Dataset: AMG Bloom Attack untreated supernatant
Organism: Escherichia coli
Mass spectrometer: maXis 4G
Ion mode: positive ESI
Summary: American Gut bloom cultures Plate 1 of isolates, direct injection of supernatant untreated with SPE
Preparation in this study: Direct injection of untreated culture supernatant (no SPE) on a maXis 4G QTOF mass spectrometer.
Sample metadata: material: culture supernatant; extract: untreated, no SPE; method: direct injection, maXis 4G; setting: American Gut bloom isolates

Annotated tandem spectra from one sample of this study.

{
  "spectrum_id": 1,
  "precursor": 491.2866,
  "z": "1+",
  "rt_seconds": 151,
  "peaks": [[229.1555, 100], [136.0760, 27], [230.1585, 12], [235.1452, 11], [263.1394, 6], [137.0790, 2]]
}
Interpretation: Ion formula C25H39N4O6+; adduct and structure open. Likely class: Carboxylic acids and derivatives.
Peak assignments: m/z 136.0760 C8H10NO+; m/z 229.1555 C11H21N2O3+; m/z 235.1452 C13H19N2O2+; m/z 263.1394 C14H19N2O3+

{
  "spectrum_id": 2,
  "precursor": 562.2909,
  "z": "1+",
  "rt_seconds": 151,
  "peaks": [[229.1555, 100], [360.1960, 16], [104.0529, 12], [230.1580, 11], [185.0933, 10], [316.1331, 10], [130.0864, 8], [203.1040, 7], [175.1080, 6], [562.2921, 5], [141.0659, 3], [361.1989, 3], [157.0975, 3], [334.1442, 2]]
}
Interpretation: Ion C24H44N5O8S+, likely [M+H]+ of C24H43N5O8S; structure open.
Peak assignments: m/z 104.0529 C4H10NS+; m/z 130.0864 C6H12NO2+; m/z 175.1080 C7H15N2O3+; m/z 185.0933 C8H13N2O3+; m/z 203.1040 C8H15N2O4+; m/z 229.1555 C11H21N2O3+; m/z 316.1331 C13H22N3O4S+; m/z 360.1960 C16H30N3O4S+; m/z 562.2921 C24H44N5O8S+ precursor

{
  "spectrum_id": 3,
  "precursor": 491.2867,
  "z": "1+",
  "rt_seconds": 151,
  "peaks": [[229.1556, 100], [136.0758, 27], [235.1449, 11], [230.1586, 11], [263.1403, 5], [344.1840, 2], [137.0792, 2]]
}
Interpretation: Ion formula C25H39N4O6+; adduct and structure open. Likely class: Carboxylic acids and derivatives.
Peak assignments: m/z 136.0758 C8H10NO+; m/z 229.1556 C11H21N2O3+; m/z 235.1449 C13H19N2O2+; m/z 263.1403 C14H19N2O3+

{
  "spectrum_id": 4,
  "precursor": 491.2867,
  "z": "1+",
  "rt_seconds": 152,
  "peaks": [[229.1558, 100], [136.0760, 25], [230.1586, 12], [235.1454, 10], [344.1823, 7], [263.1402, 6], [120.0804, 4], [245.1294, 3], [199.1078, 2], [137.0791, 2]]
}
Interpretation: Ion C25H39N4O6+, likely [M+H]+ of C25H38N4O6; structure open. Likely class: Carboxylic acids and derivatives.
Ranked candidates for C25H38N4O6 [M+H]+: 46% tyrosyl-l-valyl-l-prolyl-l-leucine, CC(C)CC(NC(=O)C1CCCN1C(=O)C(NC(=O)C(N)Cc1ccc(O)cc1)C(C)C)C(=O)O; 9% CCC(C)C(NC(=O)C1CCCN1C(=O)C(NC(=O)C(N)Cc1ccc(O)cc1)C(C)C)C(=O)O (in silico); 45% none of these
Peak assignments: m/z 120.0804 C8H10N+; m/z 136.0760 C8H10NO+; m/z 229.1558 C11H21N2O3+; m/z 235.1454 C13H19N2O2+; m/z 263.1402 C14H19N2O3+; m/z 344.1823 C15H26N3O6+

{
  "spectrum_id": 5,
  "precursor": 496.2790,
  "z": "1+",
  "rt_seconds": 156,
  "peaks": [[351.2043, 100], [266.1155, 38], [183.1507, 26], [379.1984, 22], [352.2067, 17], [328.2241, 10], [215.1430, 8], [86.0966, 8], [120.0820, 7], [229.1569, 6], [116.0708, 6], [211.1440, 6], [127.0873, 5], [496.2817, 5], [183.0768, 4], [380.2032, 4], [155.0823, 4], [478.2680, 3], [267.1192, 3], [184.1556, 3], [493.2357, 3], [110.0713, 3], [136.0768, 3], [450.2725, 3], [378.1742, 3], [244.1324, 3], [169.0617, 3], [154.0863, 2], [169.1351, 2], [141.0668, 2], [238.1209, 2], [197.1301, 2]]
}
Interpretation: Ion C23H38N5O7+, likely [M+H]+ of C23H37N5O7; structure open. Likely class: Polypeptides.
Ranked candidates for C23H37N5O7 [M+H]+: 15% CCC(C)C(NC(=O)C1CCCN1C(=O)CNC(=O)C1CCC(=O)N1)C(=O)NC(C(=O)O)C(C)C (in silico); 4% CC(C)CC(NC(=O)C1CCCN1C(=O)CNC(=O)C1CCC(=O)N1)C(=O)NC(C(=O)O)C(C)C (in silico); 81% none of these
Peak assignments: m/z 86.0966 C5H12N+; m/z 116.0708 C5H10NO2+; m/z 127.0873 C6H11N2O+; m/z 155.0823 C7H11N2O2+; m/z 183.0768 C8H11N2O3+; m/z 211.1440 C11H19N2O2+; m/z 215.1430 C15H19O+; m/z 328.2241 C16H30N3O4+; m/z 379.1984 C18H27N4O5+; m/z 496.2817 C23H38N5O7+ precursor

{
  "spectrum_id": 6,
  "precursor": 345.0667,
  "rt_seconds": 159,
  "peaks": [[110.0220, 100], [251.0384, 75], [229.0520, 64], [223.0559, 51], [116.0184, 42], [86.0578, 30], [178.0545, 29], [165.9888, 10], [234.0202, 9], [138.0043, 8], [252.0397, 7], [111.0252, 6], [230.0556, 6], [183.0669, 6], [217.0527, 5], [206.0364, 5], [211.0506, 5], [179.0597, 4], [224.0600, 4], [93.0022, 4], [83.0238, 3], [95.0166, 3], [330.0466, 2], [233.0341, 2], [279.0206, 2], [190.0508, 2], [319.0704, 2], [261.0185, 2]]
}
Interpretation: No annotation.

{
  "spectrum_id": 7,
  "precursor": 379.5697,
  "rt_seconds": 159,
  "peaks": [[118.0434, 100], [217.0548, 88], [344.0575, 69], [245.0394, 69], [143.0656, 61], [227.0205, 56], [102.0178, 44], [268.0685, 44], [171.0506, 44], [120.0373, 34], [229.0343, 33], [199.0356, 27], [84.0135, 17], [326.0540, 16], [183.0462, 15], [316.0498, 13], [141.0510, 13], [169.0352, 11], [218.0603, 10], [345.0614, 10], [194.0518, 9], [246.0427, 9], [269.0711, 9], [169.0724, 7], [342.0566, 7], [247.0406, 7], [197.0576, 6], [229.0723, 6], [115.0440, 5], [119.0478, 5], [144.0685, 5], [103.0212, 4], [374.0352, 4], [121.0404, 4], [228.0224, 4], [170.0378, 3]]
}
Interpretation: Unknown.

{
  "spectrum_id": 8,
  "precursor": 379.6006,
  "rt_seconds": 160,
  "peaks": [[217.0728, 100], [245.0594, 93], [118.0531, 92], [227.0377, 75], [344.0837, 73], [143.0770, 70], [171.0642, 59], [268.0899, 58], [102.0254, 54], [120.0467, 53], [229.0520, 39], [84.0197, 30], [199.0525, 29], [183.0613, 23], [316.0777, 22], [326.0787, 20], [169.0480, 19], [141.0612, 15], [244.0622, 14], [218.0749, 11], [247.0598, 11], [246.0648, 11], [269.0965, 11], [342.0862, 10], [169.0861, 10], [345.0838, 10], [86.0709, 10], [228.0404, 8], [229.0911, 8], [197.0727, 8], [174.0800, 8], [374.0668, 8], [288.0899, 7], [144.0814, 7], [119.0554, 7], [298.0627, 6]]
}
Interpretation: No confident match or formula.

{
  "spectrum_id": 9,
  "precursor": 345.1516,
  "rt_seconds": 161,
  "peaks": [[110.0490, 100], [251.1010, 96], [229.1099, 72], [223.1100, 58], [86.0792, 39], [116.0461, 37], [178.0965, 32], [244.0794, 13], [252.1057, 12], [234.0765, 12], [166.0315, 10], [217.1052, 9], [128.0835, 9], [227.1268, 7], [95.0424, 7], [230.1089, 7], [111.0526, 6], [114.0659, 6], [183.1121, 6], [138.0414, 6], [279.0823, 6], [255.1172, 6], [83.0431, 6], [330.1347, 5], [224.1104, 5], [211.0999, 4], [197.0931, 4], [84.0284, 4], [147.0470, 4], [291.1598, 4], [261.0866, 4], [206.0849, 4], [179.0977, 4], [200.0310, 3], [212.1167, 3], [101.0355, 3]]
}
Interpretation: No annotation.

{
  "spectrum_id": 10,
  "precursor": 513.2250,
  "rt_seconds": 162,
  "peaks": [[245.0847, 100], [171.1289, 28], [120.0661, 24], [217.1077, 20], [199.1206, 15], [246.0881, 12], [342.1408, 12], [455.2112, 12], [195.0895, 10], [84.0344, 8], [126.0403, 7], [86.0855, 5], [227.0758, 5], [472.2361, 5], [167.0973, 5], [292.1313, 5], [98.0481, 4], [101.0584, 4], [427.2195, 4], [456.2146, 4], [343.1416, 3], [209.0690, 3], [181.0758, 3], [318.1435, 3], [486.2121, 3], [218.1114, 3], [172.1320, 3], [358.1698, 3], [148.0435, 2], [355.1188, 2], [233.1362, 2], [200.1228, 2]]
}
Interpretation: No annotation.

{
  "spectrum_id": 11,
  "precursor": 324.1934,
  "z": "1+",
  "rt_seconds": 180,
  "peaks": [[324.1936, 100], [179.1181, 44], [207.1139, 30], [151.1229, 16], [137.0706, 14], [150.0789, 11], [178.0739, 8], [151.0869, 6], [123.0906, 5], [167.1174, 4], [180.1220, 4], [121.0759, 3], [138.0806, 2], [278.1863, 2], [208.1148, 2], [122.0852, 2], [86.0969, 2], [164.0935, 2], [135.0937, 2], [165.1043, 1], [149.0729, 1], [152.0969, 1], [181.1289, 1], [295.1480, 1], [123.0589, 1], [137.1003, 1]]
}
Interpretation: Ion C16H26N3O4+, likely [M+H]+ of C16H25N3O4; structure open. Likely class: Carboxylic acids and derivatives.
Peak assignments: m/z 86.0969 C5H12N+; m/z 121.0759 C7H9N2+; m/z 137.0706 C7H9N2O+; m/z 150.0789 C8H10N2O+•; m/z 151.0869 C8H11N2O+; m/z 151.1229 C9H15N2+; m/z 167.1174 C9H15N2O+; m/z 178.0739 C9H10N2O2+•; m/z 179.1181 C10H15N2O+; m/z 207.1139 C11H15N2O2+; m/z 278.1863 C15H24N3O2+ (loss of CH2O2); m/z 324.1936 C16H26N3O4+ precursor

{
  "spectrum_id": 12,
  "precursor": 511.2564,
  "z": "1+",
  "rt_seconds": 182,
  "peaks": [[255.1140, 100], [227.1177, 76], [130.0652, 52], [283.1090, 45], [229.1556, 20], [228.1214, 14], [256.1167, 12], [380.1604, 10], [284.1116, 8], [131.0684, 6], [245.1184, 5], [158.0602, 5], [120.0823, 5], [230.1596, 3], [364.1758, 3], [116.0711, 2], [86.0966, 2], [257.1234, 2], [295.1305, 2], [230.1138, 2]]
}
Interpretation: Ion C27H35N4O6+, likely [M+H]+ of C27H34N4O6; structure open.
Peak assignments: m/z 130.0652 C9H8N+; m/z 158.0602 C10H8NO+; m/z 227.1177 C14H15N2O+; m/z 229.1556 C11H21N2O3+; m/z 245.1184 C15H17O3+; m/z 255.1140 C15H15N2O2+; m/z 283.1090 C16H15N2O3+; m/z 380.1604 C21H22N3O4+

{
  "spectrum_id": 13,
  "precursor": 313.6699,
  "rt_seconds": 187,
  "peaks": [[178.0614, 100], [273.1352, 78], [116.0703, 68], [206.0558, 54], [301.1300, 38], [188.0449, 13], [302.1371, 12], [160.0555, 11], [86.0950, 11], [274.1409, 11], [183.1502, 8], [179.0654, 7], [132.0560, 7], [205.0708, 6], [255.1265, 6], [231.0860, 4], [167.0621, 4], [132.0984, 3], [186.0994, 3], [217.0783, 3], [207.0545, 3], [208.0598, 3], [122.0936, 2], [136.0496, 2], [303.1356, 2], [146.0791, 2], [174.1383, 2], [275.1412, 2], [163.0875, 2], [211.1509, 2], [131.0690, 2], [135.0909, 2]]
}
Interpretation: Unassigned.

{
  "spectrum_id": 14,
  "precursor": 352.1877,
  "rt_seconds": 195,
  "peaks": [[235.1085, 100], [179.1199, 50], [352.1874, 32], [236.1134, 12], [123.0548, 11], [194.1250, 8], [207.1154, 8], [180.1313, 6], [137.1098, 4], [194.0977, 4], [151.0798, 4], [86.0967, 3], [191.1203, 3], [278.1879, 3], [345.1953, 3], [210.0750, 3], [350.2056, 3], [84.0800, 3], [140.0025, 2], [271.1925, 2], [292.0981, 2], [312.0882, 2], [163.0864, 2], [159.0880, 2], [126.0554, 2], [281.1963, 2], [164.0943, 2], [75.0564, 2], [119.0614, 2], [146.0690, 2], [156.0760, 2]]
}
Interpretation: No confident match or formula.

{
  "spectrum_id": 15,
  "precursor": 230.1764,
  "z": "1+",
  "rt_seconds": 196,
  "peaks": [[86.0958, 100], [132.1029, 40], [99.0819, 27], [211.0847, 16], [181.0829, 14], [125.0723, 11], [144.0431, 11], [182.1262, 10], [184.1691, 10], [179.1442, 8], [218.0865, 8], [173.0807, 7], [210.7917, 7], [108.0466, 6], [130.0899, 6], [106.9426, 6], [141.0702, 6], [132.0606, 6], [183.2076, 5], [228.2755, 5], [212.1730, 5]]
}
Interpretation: Ion C12H24NO3+, likely [M+H]+ of C12H23NO3; structure open. Likely class: Carboxylic acids and derivatives.
Peak assignments: m/z 86.0958 C5H12N+; m/z 132.1029 C6H14NO2+ (loss of C6H10O); m/z 184.1691 C11H22NO+ (loss of CH2O2)

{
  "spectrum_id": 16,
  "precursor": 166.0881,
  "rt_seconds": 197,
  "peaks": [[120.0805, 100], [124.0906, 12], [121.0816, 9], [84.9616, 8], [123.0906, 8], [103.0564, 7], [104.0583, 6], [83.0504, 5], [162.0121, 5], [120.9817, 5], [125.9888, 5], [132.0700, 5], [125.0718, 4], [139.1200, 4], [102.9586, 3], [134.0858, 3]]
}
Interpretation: No annotation.

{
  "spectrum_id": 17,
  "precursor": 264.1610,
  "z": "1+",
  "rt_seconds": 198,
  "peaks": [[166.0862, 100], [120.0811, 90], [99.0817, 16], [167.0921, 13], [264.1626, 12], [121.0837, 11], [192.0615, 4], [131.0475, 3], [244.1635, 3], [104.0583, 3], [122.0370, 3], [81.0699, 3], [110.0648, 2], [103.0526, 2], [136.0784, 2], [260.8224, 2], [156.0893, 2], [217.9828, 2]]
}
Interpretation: Phe-C6:0, C15H21NO3, [M+H]+, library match (level 2). SMILES CCCCCC(=O)NC(Cc1ccccc1)C(=O)O.
Peak assignments: m/z 120.0811 C8H10N+ phenylalanine immonium; m/z 166.0862 C9H12NO2+ (*NC(Cc1ccccc1)C(=O)O); m/z 264.1626 C15H22NO3+ precursor

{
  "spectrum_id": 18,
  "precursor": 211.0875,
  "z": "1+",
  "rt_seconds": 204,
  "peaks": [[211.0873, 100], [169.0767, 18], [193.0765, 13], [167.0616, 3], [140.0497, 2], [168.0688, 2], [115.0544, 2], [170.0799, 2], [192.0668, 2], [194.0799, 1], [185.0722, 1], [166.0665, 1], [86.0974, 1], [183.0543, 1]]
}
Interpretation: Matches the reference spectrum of 1-acetyl beta carboline. Formula C13H10N2O, ion [M+H]+, structure c1cc2c([nH]c3ccccc32)c(C(C)=O)n1. Compound class: Alkaloids and derivatives > Harmala alkaloids.
Peak assignments: m/z 169.0767 C11H9N2+ (loss of C2H2O); m/z 185.0722 C11H9N2O+ (loss of C2H2); m/z 193.0765 C13H9N2+ (loss of H2O); m/z 211.0873 C13H11N2O+ precursor
